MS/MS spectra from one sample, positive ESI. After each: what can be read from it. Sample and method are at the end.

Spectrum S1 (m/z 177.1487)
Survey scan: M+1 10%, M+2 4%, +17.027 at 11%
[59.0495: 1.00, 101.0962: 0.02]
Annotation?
Ion C9H21O3+, likely [M+H]+ of C9H20O3; structure open. Class: Organooxygen compounds. (p = 0.98). RT 1.0 min. CE 30.
Peak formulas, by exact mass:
  59.0495: C3H7O+

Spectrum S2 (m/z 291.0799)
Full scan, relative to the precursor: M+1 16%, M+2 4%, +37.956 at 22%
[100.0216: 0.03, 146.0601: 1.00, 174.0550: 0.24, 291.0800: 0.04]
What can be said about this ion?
Ion C14H15N2O3S+, likely [M+H]+ of C14H14N2O3S; structure open. (p = 0.98). RT 1.0 min. CE 30.
Peak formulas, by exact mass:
  291.0800: C14H15N2O3S+ precursor
  174.0550: C10H8NO2+
  146.0601: C9H8NO+

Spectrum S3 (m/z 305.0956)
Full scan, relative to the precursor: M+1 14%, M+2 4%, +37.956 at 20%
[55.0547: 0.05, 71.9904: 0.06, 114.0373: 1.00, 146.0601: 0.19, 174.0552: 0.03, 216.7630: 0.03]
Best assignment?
Ion C15H17N2O3S+, likely [M+H]+ of C15H16N2O3S; structure open. (p = 0.95). RT 1.0 min. CE 30.
Ranked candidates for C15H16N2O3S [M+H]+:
  O=C(Cc1c[nH]c2ccc(O)cc12)OCCCCN=C=S (in silico) (0.15)
  other (0.85)
Peak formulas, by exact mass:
  146.0601: C9H8NO+
  114.0373: C5H8NS+
  71.9904: C2H2NS+
  55.0547: C4H7+

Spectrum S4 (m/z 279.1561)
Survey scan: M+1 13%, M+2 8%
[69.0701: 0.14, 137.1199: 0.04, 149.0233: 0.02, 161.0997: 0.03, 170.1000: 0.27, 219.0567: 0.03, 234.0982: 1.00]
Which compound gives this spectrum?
C12H27N2OS2+ fits the precursor and fragments; [M+H]+ of C12H26N2OS2. Structure not assigned. RT 1.0 min. CE 30.
Peak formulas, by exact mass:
  234.0982: C10H20NOS2+ (C2H7N lost)
  170.1000: C9H16NS+
  69.0701: C5H9+

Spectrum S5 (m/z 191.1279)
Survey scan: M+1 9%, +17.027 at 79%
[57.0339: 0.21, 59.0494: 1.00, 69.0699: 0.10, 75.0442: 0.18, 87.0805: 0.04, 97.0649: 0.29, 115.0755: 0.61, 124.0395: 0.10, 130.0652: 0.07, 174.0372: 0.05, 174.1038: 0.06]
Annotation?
Ion C9H19O4+, likely [M+H]+ of C9H18O4; structure open. (p = 0.81). RT 1.1 min. CE 30.
Peak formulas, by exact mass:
  115.0755: C6H11O2+ (C3H8O2 lost)
  97.0649: C6H9O+ (C3H10O3 lost)
  87.0805: C5H11O+
  75.0442: C3H7O2+
  69.0699: C5H9+
  59.0494: C3H7O+
  57.0339: C3H5O+

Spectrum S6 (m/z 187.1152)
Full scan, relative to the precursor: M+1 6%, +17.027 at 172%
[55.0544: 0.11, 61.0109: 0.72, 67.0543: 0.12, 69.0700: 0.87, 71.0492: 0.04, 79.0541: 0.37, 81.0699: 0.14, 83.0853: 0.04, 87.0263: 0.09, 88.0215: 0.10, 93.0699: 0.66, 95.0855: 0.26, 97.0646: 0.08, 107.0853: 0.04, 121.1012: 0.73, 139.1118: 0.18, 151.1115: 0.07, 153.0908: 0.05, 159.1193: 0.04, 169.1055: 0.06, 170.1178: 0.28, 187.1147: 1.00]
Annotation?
Ion formula C10H19OS+; adduct and structure open. (p = 1.00). RT 1.1 min. CE 30.
Peak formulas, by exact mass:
  187.1147: C10H19OS+ precursor
  169.1055: C10H17S+ (H2O lost)
  159.1193: C9H19S+ (CO lost)
  151.1115: C10H15O+ (H4S lost)
  139.1118: C9H15O+ (CH4S lost)
  121.1012: C9H13+ (CH6OS lost)
  107.0853: C8H11+ (C2H8OS lost)
  97.0646: C6H9O+ (C4H10S lost)
  95.0855: C7H11+ (C3H8OS lost)
  93.0699: C7H9+ (C3H10OS lost)
  87.0263: C4H7S+
  83.0853: C6H11+
  81.0699: C6H9+
  79.0541: C6H7+
  71.0492: C4H7O+
  69.0700: C5H9+
  67.0543: C5H7+
  61.0109: C2H5S+
  55.0544: C4H7+

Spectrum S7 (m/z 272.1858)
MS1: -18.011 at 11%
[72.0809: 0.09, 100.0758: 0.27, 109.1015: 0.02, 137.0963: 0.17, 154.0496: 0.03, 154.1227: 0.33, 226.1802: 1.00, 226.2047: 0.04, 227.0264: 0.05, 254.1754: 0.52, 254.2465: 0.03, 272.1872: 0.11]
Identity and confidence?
Ion C14H26NO4+, likely [M+H]+ of C14H25NO4; structure open. (p = 0.79). RT 1.1 min. CE 30.
Peak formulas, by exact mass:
  272.1872: C14H26NO4+ precursor
  254.1754: C14H24NO3+ (H2O lost)
  226.1802: C13H24NO2+ (CH2O2 lost)
  154.1227: C9H16NO+
  137.0963: C9H13O+
  100.0758: C5H10NO+
  72.0809: C4H10N+

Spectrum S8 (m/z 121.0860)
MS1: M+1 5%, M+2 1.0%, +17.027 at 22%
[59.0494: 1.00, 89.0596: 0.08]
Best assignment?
Ion C5H13O3+, likely [M+H]+ of C5H12O3; structure open. Class: Organooxygen compounds. (p = 0.99). RT 1.2 min. CE 30.
Ranked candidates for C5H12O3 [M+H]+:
  2-(2-Methoxyethoxy)ethanol, COCCOCCO (0.46)
  other (0.54)
Peak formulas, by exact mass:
  89.0596: C4H9O2+ (CH4O lost)
  59.0494: C3H7O+ (C2H6O2 lost)

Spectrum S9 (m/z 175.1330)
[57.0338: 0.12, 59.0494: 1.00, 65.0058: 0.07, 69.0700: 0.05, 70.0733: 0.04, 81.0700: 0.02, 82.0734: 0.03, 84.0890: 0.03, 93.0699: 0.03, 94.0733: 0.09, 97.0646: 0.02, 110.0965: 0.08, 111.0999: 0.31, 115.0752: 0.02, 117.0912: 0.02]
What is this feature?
Ion C9H19O3+, likely [M+H]+ of C9H18O3; structure open. (p = 0.93). RT 1.2 min. CE 30.
Ranked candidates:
  2,4,6-Triethyl-1,3,5-trioxane, CCC1OC(CC)OC(CC)O1 as [M+H]+ (0.30)
  2,5,8-trimethyl-1,4,7-trioxonane, CC1COC(C)COC(C)CO1 as [M+H]+ (0.05)
  2-[2-(2-hydroxypropoxy)propoxy]propan-1-ol, CC(O)COC(C)COC(C)CO as [M+H-H2O]+ (0.04)
  2,5,9-trimethyl-1,4,7-trioxonane, CC1COCC(C)OC(C)CO1 as [M+H]+ (0.03)
  2-(2-prop-1-enoxypropoxy)propan-1-ol, CC=COC(C)COC(C)CO as [M+H]+ (0.03)
  other (0.55)
Peak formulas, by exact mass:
  69.0700: C5H9+
  59.0494: C3H7O+
  57.0338: C3H5O+

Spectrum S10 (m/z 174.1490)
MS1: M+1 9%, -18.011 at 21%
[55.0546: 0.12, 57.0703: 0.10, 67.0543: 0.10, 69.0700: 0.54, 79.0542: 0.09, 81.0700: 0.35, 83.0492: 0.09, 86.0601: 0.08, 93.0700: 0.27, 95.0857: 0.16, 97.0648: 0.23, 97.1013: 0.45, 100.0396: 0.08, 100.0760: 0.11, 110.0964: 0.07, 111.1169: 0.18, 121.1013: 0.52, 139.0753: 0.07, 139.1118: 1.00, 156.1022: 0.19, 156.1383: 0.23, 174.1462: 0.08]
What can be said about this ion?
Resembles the [M+H]+ spectrum of Allyl hexanoate (C=CCOC(=O)CCCCC, m/z 157.1223); the precursor differs by +H3N. 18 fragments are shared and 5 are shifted. That gives C9H20NO2+. Most simply ammonia added, most simply the ammonium adduct of the same compound, position undetermined. The scaffold is a hypothesis. RT 1.3 min. CE 30.
Peak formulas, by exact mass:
  156.1383: C9H18NO+ (H2O lost)
  139.1118: C9H15O+ (H2O + NH3 lost)
  121.1013: C9H13+ (2 H2O + NH3 lost)
  111.1169: C8H15+ (CH5NO2 lost)
  110.0964: C7H12N+ (C2H8O2 lost)
  100.0760: C5H10NO+ (C4H10O lost)
  97.1013: C7H13+ (C2H7NO2 lost)
  97.0648: C6H9O+ (C3H11NO lost)
  95.0857: C7H11+ (C2H9NO2 lost)
  93.0700: C7H9+ (C2H11NO2 lost)
  86.0601: C4H8NO+ (C5H12O lost)
  83.0492: C5H7O+ (C4H13NO lost)
  81.0700: C6H9+ (C3H11NO2 lost)
  79.0542: C6H7+ (C3H13NO2 lost)
  69.0700: C5H9+
  67.0543: C5H7+
  57.0703: C4H9+
  55.0546: C4H7+

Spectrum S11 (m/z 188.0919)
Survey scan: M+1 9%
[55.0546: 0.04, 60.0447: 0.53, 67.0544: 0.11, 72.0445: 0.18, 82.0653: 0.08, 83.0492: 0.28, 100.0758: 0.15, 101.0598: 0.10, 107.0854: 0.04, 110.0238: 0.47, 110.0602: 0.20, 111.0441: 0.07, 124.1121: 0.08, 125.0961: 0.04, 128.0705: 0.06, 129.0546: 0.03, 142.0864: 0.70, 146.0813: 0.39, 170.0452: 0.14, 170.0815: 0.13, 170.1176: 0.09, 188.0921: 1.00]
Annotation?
Ion formula C8H14NO4+; adduct and structure open. (p = 0.98). RT 1.4 min. CE 30.
Peak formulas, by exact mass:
  188.0921: C8H14NO4+ precursor
  170.0815: C8H12NO3+ (H2O lost)
  146.0813: C6H12NO3+ (C2H2O lost)
  142.0864: C7H12NO2+ (CH2O2 lost)
  129.0546: C6H9O3+ (C2H5NO lost)
  128.0705: C6H10NO2+ (C2H4O2 lost)
  111.0441: C6H7O2+ (C2H7NO2 lost)
  110.0602: C6H8NO+ (C2H6O3 lost)
  110.0238: C5H4NO2+ (C3H10O2 lost)
  101.0598: C5H9O2+ (C3H5NO2 lost)
  100.0758: C5H10NO+ (C3H4O3 lost)
  83.0492: C5H7O+
  82.0653: C5H8N+
  72.0445: C3H6NO+
  67.0544: C5H7+
  60.0447: C2H6NO+
  55.0546: C4H7+

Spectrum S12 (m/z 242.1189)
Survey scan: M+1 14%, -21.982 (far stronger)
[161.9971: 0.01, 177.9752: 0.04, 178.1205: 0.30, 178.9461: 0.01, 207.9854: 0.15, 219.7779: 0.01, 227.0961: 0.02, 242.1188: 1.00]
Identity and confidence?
Ion formula C10H21NNaO2S+; adduct and structure open. Another ion of the same compound would help confirm this. (p = 0.92). RT 1.5 min. CE 30.
Peak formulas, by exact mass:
  242.1188: C10H21NNaO2S+ precursor
  178.1205: C9H17NNaO+ (CH4OS lost)

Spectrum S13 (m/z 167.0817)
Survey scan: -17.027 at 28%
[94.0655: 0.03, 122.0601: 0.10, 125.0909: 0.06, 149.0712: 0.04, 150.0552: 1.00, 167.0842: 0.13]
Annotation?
Ion C8H11N2O2+, likely [M+H]+ of C8H10N2O2; structure open. (p = 0.95). RT 1.5 min. CE 30.
Peak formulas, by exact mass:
  150.0552: C8H8NO2+ (NH3 lost)
  122.0601: C7H8NO+ (CH3NO lost)

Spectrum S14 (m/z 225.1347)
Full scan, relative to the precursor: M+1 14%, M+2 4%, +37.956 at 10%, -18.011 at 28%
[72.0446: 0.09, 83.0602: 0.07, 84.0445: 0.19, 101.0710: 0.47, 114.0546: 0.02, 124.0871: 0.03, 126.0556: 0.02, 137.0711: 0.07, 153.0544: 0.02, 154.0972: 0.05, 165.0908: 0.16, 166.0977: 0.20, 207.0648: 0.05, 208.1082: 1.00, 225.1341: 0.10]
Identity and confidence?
Ion formula C10H17N4O2+; adduct and structure open. (p = 0.94). RT 1.8 min. CE 30.
Peak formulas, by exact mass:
  225.1341: C10H17N4O2+ precursor
  208.1082: C10H14N3O2+ (NH3 lost)
  166.0977: C8H12N3O+ (C2H5NO lost)
  154.0972: C7H12N3O+ (C3H5NO lost)
  137.0711: C7H9N2O+ (C3H8N2O lost)
  101.0710: C4H9N2O+
  84.0445: C4H6NO+
  83.0602: C4H7N2+
  72.0446: C3H6NO+

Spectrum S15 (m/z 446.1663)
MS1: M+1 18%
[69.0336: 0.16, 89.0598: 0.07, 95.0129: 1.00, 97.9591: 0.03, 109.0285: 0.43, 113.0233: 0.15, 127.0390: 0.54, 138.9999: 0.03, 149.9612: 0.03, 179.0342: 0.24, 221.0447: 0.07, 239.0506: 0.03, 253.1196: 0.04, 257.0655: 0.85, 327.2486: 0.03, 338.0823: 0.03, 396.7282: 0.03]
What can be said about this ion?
Ion C19H28NO11+, likely [M+NH4]+ of C19H24O11; structure open. (p = 0.98). RT 1.8 min. CE 30.
Peak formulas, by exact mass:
  257.0655: C11H13O7+
  221.0447: C11H9O5+
  179.0342: C9H7O4+
  127.0390: C6H7O3+
  113.0233: C5H5O3+
  109.0285: C6H5O2+
  95.0129: C5H3O2+
  89.0598: C4H9O2+
  69.0336: C4H5O+

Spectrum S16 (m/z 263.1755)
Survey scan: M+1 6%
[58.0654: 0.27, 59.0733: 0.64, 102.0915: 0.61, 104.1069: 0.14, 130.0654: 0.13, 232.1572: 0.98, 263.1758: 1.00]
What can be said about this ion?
Ion C15H23N2O2+, likely [M]+ of C15H23N2O2; structure open. Class: Indoles and derivatives. (p = 0.76). RT 2.0 min. CE 30.
Ranked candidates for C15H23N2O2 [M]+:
  COn1cc(CC(O)C[N+](C)(C)C)c2ccccc21 (in silico) (0.15)
  COn1cc(COCC[N+](C)(C)C)c2ccccc21 (in silico) (0.04)
  other (0.81)
Peak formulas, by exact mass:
  263.1758: C15H23N2O2+ precursor
  232.1572: C14H20N2O+•
  130.0654: C9H8N+
  104.1069: C5H14NO+
  102.0915: C5H12NO+
  58.0654: C3H8N+

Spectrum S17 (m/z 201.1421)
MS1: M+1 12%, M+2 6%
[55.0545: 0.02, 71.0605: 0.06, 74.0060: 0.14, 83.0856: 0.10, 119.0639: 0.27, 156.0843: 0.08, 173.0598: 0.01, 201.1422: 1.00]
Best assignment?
Ion C10H21N2S+, likely [M+H]+ of C10H20N2S; structure open. Class: Organonitrogen compounds. (p = 0.98). RT 2.0 min. CE 30.
Ranked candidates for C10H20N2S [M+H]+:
  CSC(=NC1CCCCC1)N(C)C (in silico) (0.20)
  other (0.80)
Peak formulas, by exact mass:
  201.1422: C10H21N2S+ precursor
  156.0843: C8H14NS+ (C2H7N lost)
  119.0639: C4H11N2S+ (C6H10 lost)
  83.0856: C6H11+
  74.0060: C2H4NS+
  71.0605: C3H7N2+
  55.0545: C4H7+

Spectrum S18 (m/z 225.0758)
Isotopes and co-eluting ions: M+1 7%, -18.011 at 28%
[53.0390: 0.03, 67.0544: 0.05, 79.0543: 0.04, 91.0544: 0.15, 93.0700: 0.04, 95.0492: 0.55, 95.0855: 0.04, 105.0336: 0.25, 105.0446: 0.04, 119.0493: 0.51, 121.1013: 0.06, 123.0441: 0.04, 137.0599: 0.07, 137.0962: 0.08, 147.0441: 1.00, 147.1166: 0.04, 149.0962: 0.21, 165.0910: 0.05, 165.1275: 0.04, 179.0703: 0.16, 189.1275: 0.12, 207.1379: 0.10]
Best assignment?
Ion C11H13O5+, likely [M+H]+ of C11H12O5; structure open. (p = 0.80). RT 2.0 min. CE 30.
Peak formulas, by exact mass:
  179.0703: C10H11O3+ (CH2O2 lost)
  147.0441: C9H7O2+ (C2H6O3 lost)
  137.0962: C9H13O+ (C2O4 lost)
  137.0599: C8H9O2+ (C3H4O3 lost)
  119.0493: C8H7O+
  105.0336: C7H5O+
  95.0855: C7H11+
  95.0492: C6H7O+
  93.0700: C7H9+
  91.0544: C7H7+
  79.0543: C6H7+
  67.0544: C5H7+

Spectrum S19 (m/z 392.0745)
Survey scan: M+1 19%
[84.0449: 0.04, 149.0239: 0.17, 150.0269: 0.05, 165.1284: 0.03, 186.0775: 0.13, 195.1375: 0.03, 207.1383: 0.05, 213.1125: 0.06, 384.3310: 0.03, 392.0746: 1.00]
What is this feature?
No confident match or formula. RT 2.1 min. CE 30.

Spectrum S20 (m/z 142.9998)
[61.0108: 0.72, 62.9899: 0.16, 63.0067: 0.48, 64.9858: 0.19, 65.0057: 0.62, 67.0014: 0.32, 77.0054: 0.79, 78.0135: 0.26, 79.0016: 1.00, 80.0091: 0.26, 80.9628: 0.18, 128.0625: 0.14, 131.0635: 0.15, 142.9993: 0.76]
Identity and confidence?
Not annotated. RT 2.1 min. CE 30.

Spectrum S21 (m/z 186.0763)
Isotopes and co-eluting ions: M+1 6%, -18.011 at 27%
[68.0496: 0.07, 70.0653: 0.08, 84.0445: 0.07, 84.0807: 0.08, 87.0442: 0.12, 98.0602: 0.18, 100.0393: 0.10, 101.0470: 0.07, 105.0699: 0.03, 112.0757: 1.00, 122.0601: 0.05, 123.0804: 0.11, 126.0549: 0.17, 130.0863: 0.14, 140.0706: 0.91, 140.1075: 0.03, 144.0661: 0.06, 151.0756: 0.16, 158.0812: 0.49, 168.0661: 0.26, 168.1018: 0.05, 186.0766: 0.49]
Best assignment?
Ion formula C8H12NO4+; adduct and structure open. (p = 0.99). RT 2.3 min. CE 30.
Peak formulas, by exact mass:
  186.0766: C8H12NO4+ precursor
  168.0661: C8H10NO3+ (H2O lost)
  158.0812: C7H12NO3+ (CO lost)
  144.0661: C6H10NO3+ (C2H2O lost)
  140.0706: C7H10NO2+ (CH2O2 lost)
  130.0863: C6H12NO2+ (C2O2 lost)
  126.0549: C6H8NO2+ (C2H4O2 lost)
  122.0601: C7H8NO+ (CH2O2 + H2O lost)
  112.0757: C6H10NO+ (C2H2O3 lost)
  100.0393: C4H6NO2+ (C4H6O2 lost)
  98.0602: C5H8NO+ (C3H4O3 lost)
  87.0442: C4H7O2+ (C4H5NO2 lost)
  84.0807: C5H10N+
  84.0445: C4H6NO+
  70.0653: C4H8N+
  68.0496: C4H6N+

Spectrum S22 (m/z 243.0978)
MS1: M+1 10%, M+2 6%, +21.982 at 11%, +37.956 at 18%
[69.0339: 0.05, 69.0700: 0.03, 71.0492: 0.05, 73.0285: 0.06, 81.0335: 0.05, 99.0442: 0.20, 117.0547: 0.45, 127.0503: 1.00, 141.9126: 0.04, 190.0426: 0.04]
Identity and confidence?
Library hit: Thymidine; C10H14N2O5; [M+H]+; Cc1cn(C2CC(O)C(CO)O2)c(=O)nc1O. Belongs to Nucleosides, nucleotides, and analogues / Pyrimidine nucleosides. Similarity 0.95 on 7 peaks. RT 2.3 min. CE 30.
Peak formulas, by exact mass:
  127.0503: C5H7N2O2+ (*n1cc(C)c(O)nc1=O)
  117.0547: C5H9O3+ (*C1CC(O)C(CO)O1)
  99.0442: C5H7O2+
  81.0335: C5H5O+
  73.0285: C3H5O2+
  71.0492: C4H7O+
  69.0339: C4H5O+

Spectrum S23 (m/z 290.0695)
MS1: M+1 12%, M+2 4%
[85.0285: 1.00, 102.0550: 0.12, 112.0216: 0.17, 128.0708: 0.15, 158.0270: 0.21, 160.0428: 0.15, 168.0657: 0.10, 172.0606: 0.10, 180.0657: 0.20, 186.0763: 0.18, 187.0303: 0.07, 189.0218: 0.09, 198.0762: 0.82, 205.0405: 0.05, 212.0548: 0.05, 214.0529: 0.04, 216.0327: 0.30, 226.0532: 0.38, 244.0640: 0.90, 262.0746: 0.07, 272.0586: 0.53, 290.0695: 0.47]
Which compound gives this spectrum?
Ion C11H16NO6S+, likely [M+H]+ of C11H15NO6S; structure open. Class: Carboxylic acids and derivatives. (p = 0.88). RT 2.3 min. CE 30.
Peak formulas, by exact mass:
  290.0695: C11H16NO6S+ precursor
  272.0586: C11H14NO5S+ (H2O lost)
  262.0746: C10H16NO5S+ (CO lost)
  244.0640: C10H14NO4S+ (CH2O2 lost)
  226.0532: C10H12NO3S+ (CH2O2 + H2O lost)
  216.0327: C8H10NO4S+ (C3H6O2 lost)
  214.0529: C9H12NO3S+ (C2H4O3 lost)
  212.0548: C9H10NO5+ (C2H6OS lost)
  198.0762: C9H12NO4+ (C2H4O2S lost)
  189.0218: C7H9O4S+
  186.0763: C8H12NO4+
  180.0657: C9H10NO3+
  172.0606: C7H10NO4+
  168.0657: C8H10NO3+
  160.0428: C6H10NO2S+
  158.0270: C6H8NO2S+
  128.0708: C6H10NO2+
  112.0216: C5H6NS+
  102.0550: C4H8NO2+
  85.0285: C4H5O2+

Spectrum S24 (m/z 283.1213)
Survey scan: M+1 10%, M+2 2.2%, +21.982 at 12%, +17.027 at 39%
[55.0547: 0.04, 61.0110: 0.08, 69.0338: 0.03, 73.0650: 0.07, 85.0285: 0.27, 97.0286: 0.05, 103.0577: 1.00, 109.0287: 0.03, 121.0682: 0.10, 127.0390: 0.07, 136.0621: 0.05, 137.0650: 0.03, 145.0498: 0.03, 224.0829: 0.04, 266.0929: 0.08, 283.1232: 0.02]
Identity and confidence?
Ion C11H23O6S+, likely [M+H]+ of C11H22O6S; structure open. (p = 0.99). RT 2.3 min. CE 30.
Ranked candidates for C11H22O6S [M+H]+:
  CSCCCCOC1OC(CO)C(O)C(O)C1O (in silico) (0.12)
  other (0.88)
Peak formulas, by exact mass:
  283.1232: C11H23O6S+ precursor
  127.0390: C6H7O3+
  121.0682: C5H13OS+
  103.0577: C5H11S+
  97.0286: C5H5O2+
  85.0285: C4H5O2+
  73.0650: C4H9O+
  61.0110: C2H5S+
  55.0547: C4H7+

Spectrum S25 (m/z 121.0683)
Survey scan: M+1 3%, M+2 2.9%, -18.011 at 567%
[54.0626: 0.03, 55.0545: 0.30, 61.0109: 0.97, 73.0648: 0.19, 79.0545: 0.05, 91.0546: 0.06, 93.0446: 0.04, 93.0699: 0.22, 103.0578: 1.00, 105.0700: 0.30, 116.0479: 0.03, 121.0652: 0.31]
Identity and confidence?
Ion C5H13OS+, likely [M+H]+ of C5H12OS; structure open. Class: Organooxygen compounds. (p = 1.00). RT 2.4 min. CE 30.
Ranked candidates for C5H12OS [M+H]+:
  4-methylsulanylbutan-2-ol, CSCCC(C)O (0.45)
  other (0.55)
Peak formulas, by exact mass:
  103.0578: C5H11S+ (H2O lost)
  73.0648: C4H9O+ (CH4S lost)
  61.0109: C2H5S+ (C3H8O lost)
  55.0545: C4H7+ (CH6OS lost)

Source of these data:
Organism or sample type: Arabidopsis thaliana
MS platform: Thermo Q Exactive HF hybrid Orbitrap
Method: HILIC amide, positive mode
Material: plant tissue
Study: Arabidopsis Nit1 knockout metabolomics
